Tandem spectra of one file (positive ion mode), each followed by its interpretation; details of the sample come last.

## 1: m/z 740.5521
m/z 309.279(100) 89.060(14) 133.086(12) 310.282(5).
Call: Likely formula C38H74O12 ([M+NH4]+, ion C38H78NO12+). Likely class: Fatty Acyls. (p = 0.99). Observed at 60.2 min.
Peak assignments: 309.279: C20H37O2+ | 133.086: C6H13O3+ | 89.060: C4H9O2+
Chance of each structure for C38H74O12 [M+NH4]+: 22% CCCCCCCCC=CCCCCCCCC(=O)OCCOCCOCCOCCOCCOCCOCCOCCOCCOCCO (in silico) | 78% other

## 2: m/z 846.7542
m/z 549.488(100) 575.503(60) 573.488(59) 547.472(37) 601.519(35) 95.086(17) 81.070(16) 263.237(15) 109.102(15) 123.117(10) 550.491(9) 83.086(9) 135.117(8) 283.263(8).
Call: Lipid: TG 50:3 (C53H96O6, [M+NH4]+). Observed at 60.3 min.
Peak assignments: 601.519: C39H69O4+ | 575.503: C37H67O4+ | 573.488: C37H65O4+ | 549.488: C35H65O4+ | 547.472: C35H63O4+ | 283.263: C18H35O2+ | 263.237: C18H31O+ | 135.117: C10H15+ | 123.117: C9H15+ | 109.102: C8H13+ | 95.086: C7H11+ | 83.086: C6H11+ | 81.070: C6H9+

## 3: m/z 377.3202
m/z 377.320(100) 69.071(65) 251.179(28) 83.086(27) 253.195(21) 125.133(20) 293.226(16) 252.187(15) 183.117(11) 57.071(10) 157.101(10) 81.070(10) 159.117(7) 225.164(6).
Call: The ion is C28H41+. (p = 1.00). Observed at 60.3 min.
Peak assignments: 377.320: C28H41+ precursor | 293.226: C22H29+ | 253.195: C19H25+ | 252.187: C19H24+• | 251.179: C19H23+ | 225.164: C17H21+ | 183.117: C14H15+ | 159.117: C12H15+ | 157.101: C12H13+ | 125.133: C9H17+ | 83.086: C6H11+ | 81.070: C6H9+ | 69.071: C5H9+ | 57.071: C4H9+

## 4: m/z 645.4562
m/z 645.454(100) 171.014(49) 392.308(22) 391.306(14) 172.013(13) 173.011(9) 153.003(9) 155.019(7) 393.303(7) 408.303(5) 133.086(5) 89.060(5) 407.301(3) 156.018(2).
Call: Unassigned. Observed at 60.4 min.

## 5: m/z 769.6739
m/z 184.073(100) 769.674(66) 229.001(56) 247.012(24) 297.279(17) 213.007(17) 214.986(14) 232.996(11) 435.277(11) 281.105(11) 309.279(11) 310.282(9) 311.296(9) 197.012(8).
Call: Unknown. Observed at 60.4 min.

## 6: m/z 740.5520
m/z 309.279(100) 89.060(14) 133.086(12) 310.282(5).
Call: Likely formula C38H74O12 ([M+NH4]+, ion C38H78NO12+). (p = 0.99). Observed at 60.5 min.
Peak assignments: 309.279: C20H37O2+ | 133.086: C6H13O3+ | 89.060: C4H9O2+
Chance of each structure for C38H74O12 [M+NH4]+: 22% CCCCCCCCC=CCCCCCCCC(=O)OCCOCCOCCOCCOCCOCCOCCOCCOCCOCCO (in silico) | 78% other

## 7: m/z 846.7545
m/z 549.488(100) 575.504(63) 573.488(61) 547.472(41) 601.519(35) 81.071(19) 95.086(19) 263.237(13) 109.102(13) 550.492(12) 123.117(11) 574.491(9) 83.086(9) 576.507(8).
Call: Level 3: TG 50:3 | C53H96O6 | [M+NH4]+. Observed at 60.6 min.
Peak assignments: 601.519: C39H69O4+ | 575.504: C37H67O4+ | 573.488: C37H65O4+ | 549.488: C35H65O4+ | 547.472: C35H63O4+ | 263.237: C18H31O+ | 123.117: C9H15+ | 109.102: C8H13+ | 95.086: C7H11+ | 83.086: C6H11+ | 81.071: C6H9+

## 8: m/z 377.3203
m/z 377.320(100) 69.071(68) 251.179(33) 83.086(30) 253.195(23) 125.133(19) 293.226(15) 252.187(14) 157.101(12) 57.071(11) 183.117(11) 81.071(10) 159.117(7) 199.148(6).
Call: The ion is C28H41+. Likely class: Steroids and steroid derivatives. (p = 1.00). Observed at 60.6 min.
Peak assignments: 377.320: C28H41+ precursor | 293.226: C22H29+ | 253.195: C19H25+ | 252.187: C19H24+• | 251.179: C19H23+ | 199.148: C15H19+ | 183.117: C14H15+ | 159.117: C12H15+ | 157.101: C12H13+ | 125.133: C9H17+ | 83.086: C6H11+ | 81.071: C6H9+ | 69.071: C5H9+ | 57.071: C4H9+

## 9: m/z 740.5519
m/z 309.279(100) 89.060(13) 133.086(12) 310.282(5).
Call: Likely formula C38H74O12 ([M+NH4]+, ion C38H78NO12+). Likely class: Fatty Acyls. (p = 0.99). Observed at 60.8 min.
Peak assignments: 309.279: C20H37O2+ | 133.086: C6H13O3+ | 89.060: C4H9O2+
Chance of each structure for C38H74O12 [M+NH4]+: 22% CCCCCCCCC=CCCCCCCCC(=O)OCCOCCOCCOCCOCCOCCOCCOCCOCCOCCO (in silico) | 78% other

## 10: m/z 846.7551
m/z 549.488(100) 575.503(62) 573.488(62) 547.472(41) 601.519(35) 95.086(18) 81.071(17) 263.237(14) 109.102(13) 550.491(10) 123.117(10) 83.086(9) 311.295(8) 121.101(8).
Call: [M+NH4]+ of TG 50:3, C53H96O6 (rule-based lipid annotation). Observed at 60.9 min.
Peak assignments: 601.519: C39H69O4+ | 575.503: C37H67O4+ | 573.488: C37H65O4+ | 549.488: C35H65O4+ | 547.472: C35H63O4+ | 311.295: C20H39O2+ | 263.237: C18H31O+ | 123.117: C9H15+ | 121.101: C9H13+ | 109.102: C8H13+ | 95.086: C7H11+ | 83.086: C6H11+ | 81.071: C6H9+

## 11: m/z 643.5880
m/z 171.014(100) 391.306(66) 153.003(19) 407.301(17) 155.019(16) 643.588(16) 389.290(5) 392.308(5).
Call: Unknown. Observed at 60.9 min.

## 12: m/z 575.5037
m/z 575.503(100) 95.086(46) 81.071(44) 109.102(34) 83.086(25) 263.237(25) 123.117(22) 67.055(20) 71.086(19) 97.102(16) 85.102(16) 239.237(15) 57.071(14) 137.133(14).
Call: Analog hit: DG 34:1 | [M+H-H2O]+ | delta -2.0157 | -H2. That gives C37H67O4+. The scaffold is a hypothesis. Observed at 61.0 min.
Peak assignments: 575.503: C37H67O4+ precursor | 263.237: C18H31O+ | 239.237: C16H31O+ | 137.133: C10H17+ | 123.117: C9H15+ | 109.102: C8H13+ | 97.102: C7H13+ | 95.086: C7H11+ | 85.102: C6H13+ | 83.086: C6H11+ | 81.071: C6H9+ | 71.086: C5H11+ | 67.055: C5H7+ | 57.071: C4H9+

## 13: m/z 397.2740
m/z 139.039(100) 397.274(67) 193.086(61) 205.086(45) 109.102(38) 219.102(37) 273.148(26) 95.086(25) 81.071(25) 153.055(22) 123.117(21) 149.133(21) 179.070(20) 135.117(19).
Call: The ion is C26H37O3+. Likely class: Prenol lipids. (p = 0.95). Observed at 61.0 min.
Peak assignments: 397.274: C26H37O3+ precursor | 273.148: C17H21O3+ | 219.102: C13H15O3+ | 205.086: C12H13O3+ | 193.086: C11H13O3+ | 179.070: C10H11O3+ | 153.055: C8H9O3+ | 149.133: C11H17+ | 139.039: C7H7O3+ | 135.117: C10H15+ | 123.117: C9H15+ | 109.102: C8H13+ | 95.086: C7H11+ | 81.071: C6H9+

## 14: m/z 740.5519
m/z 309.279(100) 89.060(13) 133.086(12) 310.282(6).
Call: Likely formula C38H74O12 ([M+NH4]+, ion C38H78NO12+). Likely class: Fatty Acyls. (p = 0.99). Observed at 61.0 min.
Peak assignments: 309.279: C20H37O2+ | 133.086: C6H13O3+ | 89.060: C4H9O2+
Chance of each structure for C38H74O12 [M+NH4]+: 22% CCCCCCCCC=CCCCCCCCC(=O)OCCOCCOCCOCCOCCOCCOCCOCCOCCOCCO (in silico) | 78% other

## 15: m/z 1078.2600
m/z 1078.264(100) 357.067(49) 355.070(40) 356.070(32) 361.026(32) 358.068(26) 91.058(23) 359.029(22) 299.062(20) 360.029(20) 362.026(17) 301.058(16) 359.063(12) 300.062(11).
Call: No annotation. Observed at 61.1 min.

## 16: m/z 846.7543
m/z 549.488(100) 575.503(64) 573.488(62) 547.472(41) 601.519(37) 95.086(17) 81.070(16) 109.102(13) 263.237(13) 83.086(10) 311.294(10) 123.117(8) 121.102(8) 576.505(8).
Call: triacylglycerol; TG 50:3; C53H96O6; [M+NH4]+. Observed at 61.2 min.
Peak assignments: 601.519: C39H69O4+ | 575.503: C37H67O4+ | 573.488: C37H65O4+ | 549.488: C35H65O4+ | 547.472: C35H63O4+ | 311.294: C20H39O2+ | 263.237: C18H31O+ | 123.117: C9H15+ | 121.102: C9H13+ | 109.102: C8H13+ | 95.086: C7H11+ | 83.086: C6H11+ | 81.070: C6H9+

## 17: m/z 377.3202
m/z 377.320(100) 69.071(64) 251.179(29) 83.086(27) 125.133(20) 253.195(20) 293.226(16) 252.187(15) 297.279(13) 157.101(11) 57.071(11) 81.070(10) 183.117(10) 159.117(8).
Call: The ion is C28H41+. Likely class: Steroids and steroid derivatives. May be an in-source fragment. (p = 1.00). Observed at 61.2 min.
Peak assignments: 377.320: C28H41+ precursor | 293.226: C22H29+ | 253.195: C19H25+ | 252.187: C19H24+• | 251.179: C19H23+ | 183.117: C14H15+ | 159.117: C12H15+ | 157.101: C12H13+ | 125.133: C9H17+ | 83.086: C6H11+ | 81.070: C6H9+ | 69.071: C5H9+ | 57.071: C4H9+

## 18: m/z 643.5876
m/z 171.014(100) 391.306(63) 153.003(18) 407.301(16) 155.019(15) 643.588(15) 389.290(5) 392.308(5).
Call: No confident match or formula. Observed at 61.2 min.

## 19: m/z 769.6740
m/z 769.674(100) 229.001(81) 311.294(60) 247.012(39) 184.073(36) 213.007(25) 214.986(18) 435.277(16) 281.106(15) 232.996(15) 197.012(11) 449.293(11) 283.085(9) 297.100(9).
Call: Unassigned. Observed at 61.3 min.

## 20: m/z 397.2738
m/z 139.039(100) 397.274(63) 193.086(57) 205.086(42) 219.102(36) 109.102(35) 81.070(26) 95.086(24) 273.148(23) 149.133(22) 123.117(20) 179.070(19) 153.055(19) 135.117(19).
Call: The ion is C26H37O3+. Likely class: Prenol lipids. (p = 0.95). Observed at 61.3 min.
Peak assignments: 397.274: C26H37O3+ precursor | 273.148: C17H21O3+ | 219.102: C13H15O3+ | 205.086: C12H13O3+ | 193.086: C11H13O3+ | 179.070: C10H11O3+ | 153.055: C8H9O3+ | 149.133: C11H17+ | 139.039: C7H7O3+ | 135.117: C10H15+ | 123.117: C9H15+ | 109.102: C8H13+ | 95.086: C7H11+ | 81.070: C6H9+

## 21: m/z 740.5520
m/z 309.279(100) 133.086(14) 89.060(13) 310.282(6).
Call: Likely formula C38H74O12 ([M+NH4]+, ion C38H78NO12+). Likely class: Fatty Acyls. (p = 0.99). Observed at 61.3 min.
Peak assignments: 309.279: C20H37O2+ | 133.086: C6H13O3+ | 89.060: C4H9O2+
Chance of each structure for C38H74O12 [M+NH4]+: 22% CCCCCCCCC=CCCCCCCCC(=O)OCCOCCOCCOCCOCCOCCOCCOCCOCCOCCO (in silico) | 78% other

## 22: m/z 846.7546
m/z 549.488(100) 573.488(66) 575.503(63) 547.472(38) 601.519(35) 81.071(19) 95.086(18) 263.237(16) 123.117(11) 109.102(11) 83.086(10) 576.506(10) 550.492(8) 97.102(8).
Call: triacylglycerol; TG 50:3; C53H96O6; [M+NH4]+. Observed at 61.4 min.
Peak assignments: 601.519: C39H69O4+ | 575.503: C37H67O4+ | 573.488: C37H65O4+ | 549.488: C35H65O4+ | 547.472: C35H63O4+ | 263.237: C18H31O+ | 123.117: C9H15+ | 109.102: C8H13+ | 97.102: C7H13+ | 95.086: C7H11+ | 83.086: C6H11+ | 81.071: C6H9+

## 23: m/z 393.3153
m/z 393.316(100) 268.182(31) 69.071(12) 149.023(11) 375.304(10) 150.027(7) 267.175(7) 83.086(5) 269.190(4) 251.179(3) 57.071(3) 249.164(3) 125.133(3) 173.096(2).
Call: The ion is C28H41O+. (p = 0.99). Observed at 61.4 min.
Peak assignments: 393.316: C28H41O+ precursor | 375.304: C28H39+ | 268.182: C19H24O+• | 267.175: C19H23O+ | 251.179: C19H23+ | 249.164: C19H21+ | 173.096: C12H13O+ | 125.133: C9H17+ | 83.086: C6H11+ | 69.071: C5H9+ | 57.071: C4H9+

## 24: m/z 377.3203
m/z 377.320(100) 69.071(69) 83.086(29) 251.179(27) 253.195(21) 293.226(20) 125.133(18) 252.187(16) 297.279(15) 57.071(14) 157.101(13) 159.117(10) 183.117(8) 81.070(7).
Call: The ion is C28H41+. Likely class: Steroids and steroid derivatives. (p = 1.00). Observed at 61.4 min.
Peak assignments: 377.320: C28H41+ precursor | 293.226: C22H29+ | 253.195: C19H25+ | 252.187: C19H24+• | 251.179: C19H23+ | 183.117: C14H15+ | 159.117: C12H15+ | 157.101: C12H13+ | 125.133: C9H17+ | 83.086: C6H11+ | 81.070: C6H9+ | 69.071: C5H9+ | 57.071: C4H9+

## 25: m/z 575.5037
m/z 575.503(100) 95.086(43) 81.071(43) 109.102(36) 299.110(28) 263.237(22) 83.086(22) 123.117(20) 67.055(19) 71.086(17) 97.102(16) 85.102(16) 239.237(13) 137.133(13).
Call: The ion is C37H67O4+. Likely class: Glycerolipids. (p = 1.00). Observed at 61.5 min.
Peak assignments: 575.503: C37H67O4+ precursor | 263.237: C18H31O+ | 239.237: C16H31O+ | 137.133: C10H17+ | 123.117: C9H15+ | 109.102: C8H13+ | 97.102: C7H13+ | 95.086: C7H11+ | 85.102: C6H13+ | 83.086: C6H11+ | 81.071: C6H9+ | 71.086: C5H11+ | 67.055: C5H7+

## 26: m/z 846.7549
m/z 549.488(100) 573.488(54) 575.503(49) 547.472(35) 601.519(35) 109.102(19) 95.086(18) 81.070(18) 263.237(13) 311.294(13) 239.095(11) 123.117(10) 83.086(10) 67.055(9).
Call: triacylglycerol; TG 50:3; C53H96O6; [M+NH4]+. Sum composition; the individual chains are not resolved. Observed at 61.7 min.
Peak assignments: 601.519: C39H69O4+ | 575.503: C37H67O4+ | 573.488: C37H65O4+ | 549.488: C35H65O4+ | 547.472: C35H63O4+ | 311.294: C20H39O2+ | 263.237: C18H31O+ | 123.117: C9H15+ | 109.102: C8H13+ | 95.086: C7H11+ | 83.086: C6H11+ | 81.070: C6H9+ | 67.055: C5H7+

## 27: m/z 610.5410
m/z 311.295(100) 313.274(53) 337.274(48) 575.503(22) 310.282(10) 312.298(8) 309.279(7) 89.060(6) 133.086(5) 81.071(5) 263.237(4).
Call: Head-group and chain ions give diacylglycerol: DG 16:0_18:2, C37H68O5, [M+NH4]+. Chain lengths come from the fragments; sn-positions and double-bond positions are open. Observed at 61.9 min.
Peak assignments: 575.503: C37H67O4+ | 337.274: C21H37O3+ | 313.274: C19H37O3+ | 311.295: C20H39O2+ | 309.279: C20H37O2+ | 263.237: C18H31O+ | 81.071: C6H9+

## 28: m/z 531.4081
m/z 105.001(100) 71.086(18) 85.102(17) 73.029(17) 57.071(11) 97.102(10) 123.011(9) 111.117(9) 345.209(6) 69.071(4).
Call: Level 3: C30H58O5S | [M+H]+ | CCCCCCCCCCCCOC(=O)CCSCCC(=O)OCCCCCCC(O)CCCCC or isomer Chain isomers are possible. Observed at 62.2 min.
Peak assignments: 345.209: C18H33O4S+ | 123.011: C3H7O3S+ | 111.117: C8H15+ | 105.001: C3H5O2S+ | 97.102: C7H13+ | 85.102: C6H13+ | 73.029: C3H5O2+ | 71.086: C5H11+

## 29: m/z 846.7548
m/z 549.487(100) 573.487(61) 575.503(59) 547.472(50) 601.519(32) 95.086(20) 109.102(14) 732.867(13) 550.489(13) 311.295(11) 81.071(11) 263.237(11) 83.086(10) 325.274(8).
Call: triacylglycerol; TG 50:3; C53H96O6; [M+NH4]+. Observed at 62.3 min.
Peak assignments: 601.519: C39H69O4+ | 575.503: C37H67O4+ | 573.487: C37H65O4+ | 549.487: C35H65O4+ | 547.472: C35H63O4+ | 325.274: C20H37O3+ | 311.295: C20H39O2+ | 263.237: C18H31O+ | 109.102: C8H13+ | 95.086: C7H11+ | 83.086: C6H11+ | 81.071: C6H9+

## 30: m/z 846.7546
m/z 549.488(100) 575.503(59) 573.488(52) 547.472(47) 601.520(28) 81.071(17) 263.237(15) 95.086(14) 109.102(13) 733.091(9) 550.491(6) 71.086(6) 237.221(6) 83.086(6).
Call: [M+NH4]+ of TG 50:3, C53H96O6 (rule-based lipid annotation). Observed at 62.7 min.
Peak assignments: 601.520: C39H69O4+ | 575.503: C37H67O4+ | 573.488: C37H65O4+ | 549.488: C35H65O4+ | 547.472: C35H63O4+ | 263.237: C18H31O+ | 237.221: C16H29O+ | 109.102: C8H13+ | 95.086: C7H11+ | 83.086: C6H11+ | 81.071: C6H9+ | 71.086: C5H11+

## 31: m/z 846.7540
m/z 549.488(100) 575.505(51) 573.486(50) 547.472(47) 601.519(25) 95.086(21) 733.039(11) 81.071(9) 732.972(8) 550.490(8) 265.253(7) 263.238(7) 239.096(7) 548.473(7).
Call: Level 3: TG 50:3 | C53H96O6 | [M+NH4]+. Observed at 63.3 min.
Peak assignments: 601.519: C39H69O4+ | 575.505: C37H67O4+ | 549.488: C35H65O4+ | 547.472: C35H63O4+ | 265.253: C18H33O+ | 263.238: C18H31O+ | 95.086: C7H11+ | 81.071: C6H9+

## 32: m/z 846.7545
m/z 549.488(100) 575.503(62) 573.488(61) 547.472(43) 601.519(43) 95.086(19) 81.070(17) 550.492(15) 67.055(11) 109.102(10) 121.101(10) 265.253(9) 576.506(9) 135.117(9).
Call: [M+NH4]+ of TG 50:3, C53H96O6 (rule-based lipid annotation). Sum composition; the individual chains are not resolved. Observed at 63.6 min.
Peak assignments: 601.519: C39H69O4+ | 575.503: C37H67O4+ | 573.488: C37H65O4+ | 549.488: C35H65O4+ | 547.472: C35H63O4+ | 265.253: C18H33O+ | 135.117: C10H15+ | 121.101: C9H13+ | 109.102: C8H13+ | 95.086: C7H11+ | 81.070: C6H9+ | 67.055: C5H7+

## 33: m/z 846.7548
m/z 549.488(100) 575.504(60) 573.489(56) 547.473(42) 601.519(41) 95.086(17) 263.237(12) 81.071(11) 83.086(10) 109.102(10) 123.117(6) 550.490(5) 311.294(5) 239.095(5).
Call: [M+NH4]+ of TG 50:3, C53H96O6 (rule-based lipid annotation). Observed at 63.9 min.
Peak assignments: 601.519: C39H69O4+ | 575.504: C37H67O4+ | 573.489: C37H65O4+ | 549.488: C35H65O4+ | 547.473: C35H63O4+ | 311.294: C20H39O2+ | 263.237: C18H31O+ | 123.117: C9H15+ | 109.102: C8H13+ | 95.086: C7H11+ | 83.086: C6H11+ | 81.071: C6H9+

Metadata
Species: Aspergillus nidulans
Mass spectrometer: Q Exactive
Preparation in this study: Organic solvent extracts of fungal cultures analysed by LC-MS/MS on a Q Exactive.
Sample: extract: organic solvent extract; strain: FGSC A4; genotype: rpdA knockdown
Title: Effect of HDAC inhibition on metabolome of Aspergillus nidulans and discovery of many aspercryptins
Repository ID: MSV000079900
